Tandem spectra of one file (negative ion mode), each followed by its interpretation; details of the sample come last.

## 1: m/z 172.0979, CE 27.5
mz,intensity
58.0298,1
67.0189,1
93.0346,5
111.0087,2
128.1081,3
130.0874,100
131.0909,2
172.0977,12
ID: The ion is C8H14NO3-. Class: Carboxylic acids and derivatives. (p = 1.00).
Annotated peaks: 93.0346 C6H5O- (C2H9NO2 lost); 130.0874 C6H12NO2- (C2H2O lost); 172.0977 C8H14NO3- precursor

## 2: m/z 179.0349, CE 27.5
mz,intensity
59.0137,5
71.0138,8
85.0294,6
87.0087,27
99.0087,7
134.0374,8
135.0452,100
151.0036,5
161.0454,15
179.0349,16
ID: The ion is C9H7O4-. Class: Cinnamic acids and derivatives. (p = 1.00).
Annotated peaks: 59.0137 C2H3O2-; 71.0138 C3H3O2-; 87.0087 C3H3O3- (C6H4O lost); 99.0087 C4H3O3- (C5H4O lost); 135.0452 C8H7O2- (CO2 lost); 179.0349 C9H7O4- precursor

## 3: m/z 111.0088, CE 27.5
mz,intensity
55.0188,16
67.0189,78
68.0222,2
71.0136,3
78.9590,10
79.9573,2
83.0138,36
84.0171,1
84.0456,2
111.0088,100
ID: Likely formula C5H4O3 ([M-H]-, ion C5H3O3-). (p = 0.98).
Possible structures for C5H4O3 [M-H]- (probability): 3-hydroxy-2H-pyran-2-one, O=c1occcc1O 0.30; 5-hydroxyfuran-2-carbaldehyde, O=Cc1ccc(O)o1 0.11; 3-hydroxyfuran-2-carbaldehyde, O=Cc1occc1O 0.06; 5-hydroxypyran-2-one, O=c1ccc(O)co1 0.05; 5-hydroxycyclopent-3-ene-1,2-dione, O=C1C=CC(O)C1=O (in silico) 0.03; not listed 0.45
Annotated peaks: 55.0188 C3H3O- (C2O2 lost); 67.0189 C4H3O- (CO2 lost); 83.0138 C4H3O2- (CO lost); 111.0088 C5H3O3- precursor

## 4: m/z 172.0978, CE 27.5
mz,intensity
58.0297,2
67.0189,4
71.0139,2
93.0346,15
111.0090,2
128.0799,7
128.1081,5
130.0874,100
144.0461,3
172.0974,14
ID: The ion is C8H14NO3-. Class: Carboxylic acids and derivatives. (p = 1.00).
Annotated peaks: 93.0346 C6H5O- (C2H9NO2 lost); 128.1081 C7H14NO- (CO2 lost); 130.0874 C6H12NO2- (C2H2O lost); 172.0974 C8H14NO3- precursor

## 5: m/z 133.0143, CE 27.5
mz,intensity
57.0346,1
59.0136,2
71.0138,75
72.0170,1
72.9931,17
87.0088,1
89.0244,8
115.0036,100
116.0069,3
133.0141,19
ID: The ion is C4H5O5-. (p = 1.00).
Annotated peaks: 71.0138 C3H3O2- (CH2O3 lost); 72.9931 C2HO3- (C2H4O2 lost); 89.0244 C3H5O3- (CO2 lost); 115.0036 C4H3O4- (H2O lost); 133.0141 C4H5O5- precursor

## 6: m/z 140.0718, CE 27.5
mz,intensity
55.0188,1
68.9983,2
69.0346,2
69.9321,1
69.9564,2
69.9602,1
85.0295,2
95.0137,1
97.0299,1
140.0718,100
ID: The ion is C7H10NO2-. (p = 0.97).
Annotated peaks: 55.0188 C3H3O- (C4H7NO lost); 68.9983 C3HO2- (C4H9N lost); 69.0346 C4H5O- (C3H5NO lost); 85.0295 C4H5O2- (C3H5N lost); 95.0137 C5H3O2- (C2H7N lost); 97.0299 C5H5O2- (C2H5N lost); 140.0718 C7H10NO2- precursor

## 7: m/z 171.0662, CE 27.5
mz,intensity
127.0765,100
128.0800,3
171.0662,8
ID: Likely formula C8H12O4 ([M-H]-, ion C8H11O4-). (p = 0.99).
Annotated peaks: 127.0765 C7H11O2- (CO2 lost); 171.0662 C8H11O4- precursor

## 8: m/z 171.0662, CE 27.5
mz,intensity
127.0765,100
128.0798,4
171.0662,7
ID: Likely formula C8H12O4 ([M-H]-, ion C8H11O4-). (p = 0.99).
Annotated peaks: 127.0765 C7H11O2- (CO2 lost); 171.0662 C8H11O4- precursor

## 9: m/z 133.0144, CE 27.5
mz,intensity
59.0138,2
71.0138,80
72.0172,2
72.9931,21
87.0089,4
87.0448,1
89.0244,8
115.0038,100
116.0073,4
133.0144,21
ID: The ion is C4H5O5-. (p = 1.00).
Annotated peaks: 71.0138 C3H3O2- (CH2O3 lost); 72.9931 C2HO3- (C2H4O2 lost); 87.0089 C3H3O3- (CH2O2 lost); 89.0244 C3H5O3- (CO2 lost); 115.0038 C4H3O4- (H2O lost); 133.0144 C4H5O5- precursor

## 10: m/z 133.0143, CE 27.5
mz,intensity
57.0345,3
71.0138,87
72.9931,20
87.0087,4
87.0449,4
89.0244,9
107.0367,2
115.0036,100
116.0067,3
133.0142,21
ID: The ion is C4H5O5-. Class: Hydroxy acids and derivatives. (p = 1.00).
Annotated peaks: 71.0138 C3H3O2- (CH2O3 lost); 72.9931 C2HO3- (C2H4O2 lost); 87.0087 C3H3O3- (CH2O2 lost); 89.0244 C3H5O3- (CO2 lost); 115.0036 C4H3O4- (H2O lost); 133.0142 C4H5O5- precursor

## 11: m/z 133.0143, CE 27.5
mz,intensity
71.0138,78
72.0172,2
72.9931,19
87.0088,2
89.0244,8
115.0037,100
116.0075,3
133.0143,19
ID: The ion is C4H5O5-. (p = 1.00).
Annotated peaks: 71.0138 C3H3O2- (CH2O3 lost); 72.9931 C2HO3- (C2H4O2 lost); 89.0244 C3H5O3- (CO2 lost); 115.0037 C4H3O4- (H2O lost); 133.0143 C4H5O5- precursor

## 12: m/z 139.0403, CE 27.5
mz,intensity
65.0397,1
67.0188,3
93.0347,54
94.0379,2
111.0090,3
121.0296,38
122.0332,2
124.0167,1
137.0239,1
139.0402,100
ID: The ion is C7H7O3-. Class: Phenols. (p = 1.00).
Annotated peaks: 67.0188 C4H3O- (C3H4O2 lost); 93.0347 C6H5O- (CH2O2 lost); 111.0090 C5H3O3- (C2H4 lost); 121.0296 C7H5O2- (H2O lost); 139.0402 C7H7O3- precursor

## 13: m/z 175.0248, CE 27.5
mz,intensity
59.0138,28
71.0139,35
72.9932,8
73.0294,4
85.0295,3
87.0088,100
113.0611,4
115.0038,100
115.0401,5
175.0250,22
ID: C6H8O6, seen as [M-H]-. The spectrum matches Ascorbic acid, O=C1OC(C(O)CO)C(O)=C1O (MSI level 2). Ambiguous: OCC(O)c1oc(O)c(O)c1O fits too.
Annotated peaks: 59.0138 C2H3O2-; 71.0139 C3H3O2-; 72.9932 C2HO3-; 73.0294 C3H5O2-; 85.0295 C4H5O2- (C2H2O4 lost); 87.0088 C3H3O3- (C3H4O3 lost); 115.0038 C4H3O4- (C2H4O2 lost); 175.0250 C6H7O6- precursor

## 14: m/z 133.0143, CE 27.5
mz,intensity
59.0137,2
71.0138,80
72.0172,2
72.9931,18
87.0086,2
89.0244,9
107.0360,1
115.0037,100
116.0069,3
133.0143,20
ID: The ion is C4H5O5-. Class: Hydroxy acids and derivatives. (p = 1.00).
Annotated peaks: 71.0138 C3H3O2- (CH2O3 lost); 72.9931 C2HO3- (C2H4O2 lost); 89.0244 C3H5O3- (CO2 lost); 115.0037 C4H3O4- (H2O lost); 133.0143 C4H5O5- precursor

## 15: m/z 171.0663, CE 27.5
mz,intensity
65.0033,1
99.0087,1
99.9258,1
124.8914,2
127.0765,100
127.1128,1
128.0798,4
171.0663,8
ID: Likely formula C8H12O4 ([M-H]-, ion C8H11O4-). (p = 0.88).
Possible structures for C8H12O4 [M-H]- (probability): 1,2-Cyclohexanedicarboxylic acid, O=C(O)C1CCCCC1C(=O)O 0.10; not listed 0.90
Annotated peaks: 127.0765 C7H11O2- (CO2 lost); 171.0663 C8H11O4- precursor

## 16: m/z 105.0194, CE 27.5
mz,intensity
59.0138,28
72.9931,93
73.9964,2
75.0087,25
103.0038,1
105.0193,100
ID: The ion is C3H5O4-. (p = 1.00).
Annotated peaks: 59.0138 C2H3O2- (CH2O2 lost); 72.9931 C2HO3- (CH4O lost); 75.0087 C2H3O3- (CH2O lost); 105.0193 C3H5O4- precursor

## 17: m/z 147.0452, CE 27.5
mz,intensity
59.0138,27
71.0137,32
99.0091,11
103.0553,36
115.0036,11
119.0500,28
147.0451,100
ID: The ion is C9H7O2-. (p = 1.00).
Annotated peaks: 59.0138 C2H3O2- (C7H4 lost); 71.0137 C3H3O2- (C6H4 lost); 103.0553 C8H7- (CO2 lost); 119.0500 C8H7O- (CO lost); 147.0451 C9H7O2- precursor

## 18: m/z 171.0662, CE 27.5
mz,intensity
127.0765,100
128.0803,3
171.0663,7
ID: Likely formula C8H12O4 ([M-H]-, ion C8H11O4-). (p = 0.99).
Annotated peaks: 127.0765 C7H11O2- (CO2 lost); 171.0663 C8H11O4- precursor

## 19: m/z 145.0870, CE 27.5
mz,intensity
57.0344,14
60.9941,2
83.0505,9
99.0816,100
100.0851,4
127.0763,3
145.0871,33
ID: The ion is C7H13O3-. (p = 1.00).
Annotated peaks: 57.0344 C3H5O- (C4H8O2 lost); 83.0505 C5H7O- (C2H6O2 lost); 99.0816 C6H11O- (CH2O2 lost); 145.0871 C7H13O3- precursor

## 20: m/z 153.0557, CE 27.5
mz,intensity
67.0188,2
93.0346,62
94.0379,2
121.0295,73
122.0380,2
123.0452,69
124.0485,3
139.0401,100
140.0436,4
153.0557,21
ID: The ion is best explained as C8H9O3-.
Annotated peaks: 93.0346 C6H5O- (C2H4O2 lost); 121.0295 C7H5O2- (CH4O lost); 123.0452 C7H7O2- (CH2O lost); 139.0401 C7H7O3- (CH2 lost); 153.0557 C8H9O3- precursor

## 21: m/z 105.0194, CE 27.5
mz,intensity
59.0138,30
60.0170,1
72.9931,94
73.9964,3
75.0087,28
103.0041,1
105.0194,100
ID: The ion is C3H5O4-. (p = 1.00).
Annotated peaks: 59.0138 C2H3O2- (CH2O2 lost); 72.9931 C2HO3- (CH4O lost); 75.0087 C2H3O3- (CH2O lost); 105.0194 C3H5O4- precursor

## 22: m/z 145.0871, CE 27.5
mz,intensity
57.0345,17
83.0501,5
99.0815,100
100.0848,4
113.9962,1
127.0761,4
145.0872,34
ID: The ion is C7H13O3-. (p = 1.00).
Annotated peaks: 57.0345 C3H5O- (C4H8O2 lost); 83.0501 C5H7O- (C2H6O2 lost); 99.0815 C6H11O- (CH2O2 lost); 145.0872 C7H13O3- precursor

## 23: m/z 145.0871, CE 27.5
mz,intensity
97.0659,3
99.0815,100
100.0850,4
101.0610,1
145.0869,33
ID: The ion is C7H13O3-. (p = 1.00).
Annotated peaks: 99.0815 C6H11O- (CH2O2 lost); 145.0869 C7H13O3- precursor

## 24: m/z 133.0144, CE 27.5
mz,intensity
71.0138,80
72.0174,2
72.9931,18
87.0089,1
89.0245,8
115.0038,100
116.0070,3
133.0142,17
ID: The ion is C4H5O5-. Class: Hydroxy acids and derivatives. (p = 1.00).
Annotated peaks: 71.0138 C3H3O2- (CH2O3 lost); 72.9931 C2HO3- (C2H4O2 lost); 89.0245 C3H5O3- (CO2 lost); 115.0038 C4H3O4- (H2O lost); 133.0142 C4H5O5- precursor

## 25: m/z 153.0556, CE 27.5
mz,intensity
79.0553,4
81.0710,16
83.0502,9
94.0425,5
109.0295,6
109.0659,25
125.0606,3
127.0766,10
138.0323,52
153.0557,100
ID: Likely formula C8H10O3 ([M-H]-, ion C8H9O3-). (p = 0.99).
Annotated peaks: 79.0553 C6H7- (C2H2O3 lost); 81.0710 C6H9- (C2O3 lost); 83.0502 C5H7O- (C3H2O2 lost); 109.0295 C6H5O2- (C2H4O lost); 109.0659 C7H9O- (CO2 lost); 125.0606 C7H9O2- (CO lost); 138.0323 C7H6O3-•; 153.0557 C8H9O3- precursor

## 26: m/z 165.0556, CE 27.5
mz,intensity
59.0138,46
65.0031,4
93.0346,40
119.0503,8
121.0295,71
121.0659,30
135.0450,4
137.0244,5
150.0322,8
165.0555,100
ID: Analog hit: Dihydrocaffeic acid | O=C(O)CCc1ccc(O)c(O)c1 | [M-H]- | delta -15.9949 | -O. (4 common, 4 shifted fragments) That gives C9H10O3 ([M-H]-). The scaffold is a hypothesis.
Annotated peaks: 59.0138 C2H3O2-; 93.0346 C6H5O- (C3H4O2 lost); 119.0503 C8H7O- (CH2O2 lost); 121.0295 C7H5O2- (C2H4O lost); 121.0659 C8H9O- (CO2 lost); 135.0450 C8H7O2- (CH2O lost); 165.0555 C9H9O3- precursor

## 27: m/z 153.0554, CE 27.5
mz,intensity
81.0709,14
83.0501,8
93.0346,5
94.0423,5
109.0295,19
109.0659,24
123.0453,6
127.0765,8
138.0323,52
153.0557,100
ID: The ion is C8H9O3-. (p = 1.00).
Annotated peaks: 81.0709 C6H9- (C2O3 lost); 83.0501 C5H7O- (C3H2O2 lost); 93.0346 C6H5O- (C2H4O2 lost); 109.0295 C6H5O2- (C2H4O lost); 109.0659 C7H9O- (CO2 lost); 123.0453 C7H7O2- (CH2O lost); 138.0323 C7H6O3-•; 153.0557 C8H9O3- precursor

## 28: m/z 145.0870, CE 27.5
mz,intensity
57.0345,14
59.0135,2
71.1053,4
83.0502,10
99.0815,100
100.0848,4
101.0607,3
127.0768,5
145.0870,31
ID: The ion is C7H13O3-. (p = 1.00).
Annotated peaks: 57.0345 C3H5O- (C4H8O2 lost); 83.0502 C5H7O- (C2H6O2 lost); 99.0815 C6H11O- (CH2O2 lost); 127.0768 C7H11O2- (H2O lost); 145.0870 C7H13O3- precursor

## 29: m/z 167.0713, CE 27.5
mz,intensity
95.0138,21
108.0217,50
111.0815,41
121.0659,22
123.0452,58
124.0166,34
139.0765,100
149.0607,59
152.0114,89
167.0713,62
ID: The ion is C9H11O3-. (p = 1.00).
Annotated peaks: 95.0138 C5H3O2- (C4H8O lost); 108.0217 C6H4O2-•; 111.0815 C7H11O- (C2O2 lost); 121.0659 C8H9O- (CH2O2 lost); 123.0452 C7H7O2- (C2H4O lost); 124.0166 C6H4O3-•; 139.0765 C8H11O2- (CO lost); 149.0607 C9H9O2- (H2O lost); 167.0713 C9H11O3- precursor

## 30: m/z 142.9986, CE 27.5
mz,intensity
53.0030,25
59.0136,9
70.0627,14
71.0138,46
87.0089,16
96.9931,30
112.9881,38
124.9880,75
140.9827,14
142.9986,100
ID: The ion is C5H3O5-. (p = 1.00).
Annotated peaks: 53.0030 C3HO- (C2H2O4 lost); 59.0136 C2H3O2- (C3O3 lost); 71.0138 C3H3O2- (C2O3 lost); 87.0089 C3H3O3- (C2O2 lost); 96.9931 C4HO3- (CH2O2 lost); 112.9881 C4HO4- (CH2O lost); 142.9986 C5H3O5- precursor

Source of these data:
Study organism: Bletilla striata
Instrument: Q Exactive
Dataset: Reference metabolome of Bletilla striata, several tissues, redundant spectra removed
